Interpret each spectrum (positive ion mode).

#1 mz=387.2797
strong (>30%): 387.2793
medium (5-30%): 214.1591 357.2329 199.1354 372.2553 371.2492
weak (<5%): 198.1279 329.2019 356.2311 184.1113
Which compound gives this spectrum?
Composition C27H35N2+; not identified further. (p = 0.99). Eluted at 2.3 min.
Assigned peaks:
  387.2793 = C27H35N2+ precursor
  372.2553 = C26H32N2+•
  371.2492 = C26H31N2+ loss of CH4
  357.2329 = C25H29N2+ loss of C2H6
  329.2019 = C23H25N2+ loss of C4H10
  214.1591 = C15H20N+ loss of C12H15N
  199.1354 = C14H17N+•
  198.1279 = C14H16N+ loss of C13H19N
  184.1113 = C13H14N+

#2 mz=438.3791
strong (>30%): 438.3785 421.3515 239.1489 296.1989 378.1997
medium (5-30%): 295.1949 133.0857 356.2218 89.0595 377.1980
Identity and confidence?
C23H52NO6+; most likely C23H48O6 as [M+NH4]+. No structure assigned. Likely class: Organooxygen compounds. (p = 0.96). Eluted at 2.2 min.
Assigned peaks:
  438.3785 = C23H52NO6+ precursor
  421.3515 = C23H49O6+ loss of NH3
  239.1489 = C10H23O6+ loss of C13H29N
Ranked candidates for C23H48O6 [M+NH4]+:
  2-[2-[2-[2-(2-tridecoxyethoxy)ethoxy]ethoxy]ethoxy]ethanol, CCCCCCCCCCCCCOCCOCCOCCOCCOCCO 0.40
  not listed 0.60

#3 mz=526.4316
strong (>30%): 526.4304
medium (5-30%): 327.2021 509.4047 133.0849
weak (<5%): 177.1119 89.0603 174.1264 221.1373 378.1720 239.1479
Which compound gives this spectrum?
C27H60NO8+; most likely C27H56O8 as [M+NH4]+. No structure assigned. Likely class: Organooxygen compounds. (p = 0.91). Eluted at 2.0 min.
Assigned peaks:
  526.4304 = C27H60NO8+ precursor
  509.4047 = C27H57O8+ loss of NH3
  327.2021 = C14H31O8+ loss of C13H29N
  174.1264 = C12H16N+

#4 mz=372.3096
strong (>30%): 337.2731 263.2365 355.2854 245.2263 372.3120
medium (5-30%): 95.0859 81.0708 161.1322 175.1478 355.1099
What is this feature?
[M+NH4]+ of MG 18:2, C21H38O4. (p = 0.96). Eluted at 2.2 min.
Assigned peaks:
  372.3120 = C21H42NO4+ precursor
  355.2854 = C21H39O4+ loss of NH3
  337.2731 = C21H37O3+ loss of H2O + NH3
  263.2365 = C18H31O+ loss of C3H11NO3
  245.2263 = C18H29+ loss of C3H13NO4
  175.1478 = C13H19+ loss of C8H23NO4
  161.1322 = C12H17+
  95.0859 = C7H11+
  81.0708 = C6H9+

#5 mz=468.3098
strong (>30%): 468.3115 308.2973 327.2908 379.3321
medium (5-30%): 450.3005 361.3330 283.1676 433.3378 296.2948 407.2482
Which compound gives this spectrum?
[M+H]+ of LPE 17:0, C22H46NO7P (rule-based lipid annotation). The spectrum gives chain length, not branching or attachment site. Eluted at 2.1 min.
Assigned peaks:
  468.3115 = C22H47NO7P+ precursor
  361.3330 = C21H45O4+ loss of CH2NO3P
  327.2908 = C20H39O3+ loss of C2H8NO4P
  296.2948 = C19H38NO+ loss of C3H9O6P
  283.1676 = C12H28O5P+ loss of C10H19NO2

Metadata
Sample origin: Aedes albopictus
Time: 11 days post-oviposition
Material: eggs
Treatment: long day photoperiod (16h light:8h dark), non-diapause
Method: QTOF positive mode
Dataset: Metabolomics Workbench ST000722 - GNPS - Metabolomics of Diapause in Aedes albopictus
Tags: Metabolomics Workbench, ST000722, MS analysis
Accession: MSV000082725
